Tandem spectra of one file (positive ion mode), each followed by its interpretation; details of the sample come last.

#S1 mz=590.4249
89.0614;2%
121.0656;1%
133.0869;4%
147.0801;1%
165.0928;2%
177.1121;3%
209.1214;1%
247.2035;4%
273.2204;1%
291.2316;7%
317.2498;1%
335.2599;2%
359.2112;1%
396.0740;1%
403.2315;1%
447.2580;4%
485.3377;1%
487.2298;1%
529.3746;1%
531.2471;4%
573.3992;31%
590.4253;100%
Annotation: Peaks explained: 573.3992 C31H57O9+, 447.2580 C22H39O9+, 291.2316 C19H31O2+. Ion C31H60NO9+, likely [M+NH4]+ of C31H56O9; structure open. Class: Phenol ethers. Elutes at 86 s.
Candidates for C31H56O9 [M+NH4]+, with the chance of each: CCCCCCCCCc1ccc(OCCOCCOCCOCCOCCOCCOCCOCCO)cc1 (0.43); CCCCCCC(C)(C)c1ccc(OCCOCCOCCOCCOCCOCCOCCOCCO)cc1 (0.11); CCCCC(CCCC)c1ccc(OCCOCCOCCOCCOCCOCCOCCOCCO)cc1 (0.04); CCC(C)CCC(CC)c1ccc(OCCOCCOCCOCCOCCOCCOCCOCCO)cc1 (0.04); other (0.38)

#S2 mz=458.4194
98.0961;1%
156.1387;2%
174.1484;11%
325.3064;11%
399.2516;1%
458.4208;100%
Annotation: Peaks explained: 174.1484 C9H20NO2+, 156.1387 C9H18NO+. Ion C27H56NO4+, likely [M+H]+ of C27H55NO4; structure open. Elutes at 313 s.
Candidates for C27H55NO4 [M+H]+, with the chance of each: CCCCCCCCCCCCCCCCCC(=O)OC(C)CN(CC(C)O)CC(C)O (in silico) (0.10); other (0.90)

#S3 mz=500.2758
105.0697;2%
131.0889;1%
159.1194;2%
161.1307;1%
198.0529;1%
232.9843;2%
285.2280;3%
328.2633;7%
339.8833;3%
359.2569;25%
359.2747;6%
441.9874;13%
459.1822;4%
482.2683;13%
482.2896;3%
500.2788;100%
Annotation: Level 3: LPE 20:5 | C25H42NO7P | [M+H]+. Elutes at 66 s.

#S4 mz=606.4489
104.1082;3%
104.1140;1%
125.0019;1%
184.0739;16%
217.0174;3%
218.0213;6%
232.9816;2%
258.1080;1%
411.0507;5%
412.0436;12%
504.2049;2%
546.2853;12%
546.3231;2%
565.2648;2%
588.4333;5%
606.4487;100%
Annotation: Lipid: LPC 24:1 (C32H64NO7P, [M+H]+). Double-bond position and branching are not determined. Elutes at 256 s.

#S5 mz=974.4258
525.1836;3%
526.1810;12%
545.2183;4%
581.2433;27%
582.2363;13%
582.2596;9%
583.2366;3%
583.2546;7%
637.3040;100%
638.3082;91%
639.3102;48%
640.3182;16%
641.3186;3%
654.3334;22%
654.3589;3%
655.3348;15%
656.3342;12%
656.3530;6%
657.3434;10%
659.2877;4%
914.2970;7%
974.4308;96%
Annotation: No annotation. Elutes at 162 s.

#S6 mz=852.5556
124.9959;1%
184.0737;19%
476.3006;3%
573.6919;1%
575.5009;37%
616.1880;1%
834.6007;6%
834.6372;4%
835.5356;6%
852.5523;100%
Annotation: Main product ions: 835.5356 C43H80O13P+, 184.0737 C5H15NO4P+. The ion is best explained as C43H83NO13P+. Elutes at 317 s.

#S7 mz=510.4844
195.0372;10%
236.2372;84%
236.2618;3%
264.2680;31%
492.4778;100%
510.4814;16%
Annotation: Main product ions: 492.4778 C32H62NO2+, 264.2680 C18H34N+, 236.2372 C16H30N+. Ion C32H64NO3+, likely [M+H]+ of C32H63NO3; structure open. Class: Sphingolipids. Elutes at 312 s.

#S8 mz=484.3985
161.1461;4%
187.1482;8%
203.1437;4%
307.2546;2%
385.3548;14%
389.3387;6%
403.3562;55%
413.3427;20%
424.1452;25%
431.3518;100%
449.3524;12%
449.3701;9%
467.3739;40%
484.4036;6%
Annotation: Fragment formulas: 431.3518 C28H47O3+, 403.3562 C27H47O2+. Ion C28H54NO5+, likely [M+NH4]+ of C28H50O5; structure open. Elutes at 63 s.

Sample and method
Organism: Homo sapiens
Study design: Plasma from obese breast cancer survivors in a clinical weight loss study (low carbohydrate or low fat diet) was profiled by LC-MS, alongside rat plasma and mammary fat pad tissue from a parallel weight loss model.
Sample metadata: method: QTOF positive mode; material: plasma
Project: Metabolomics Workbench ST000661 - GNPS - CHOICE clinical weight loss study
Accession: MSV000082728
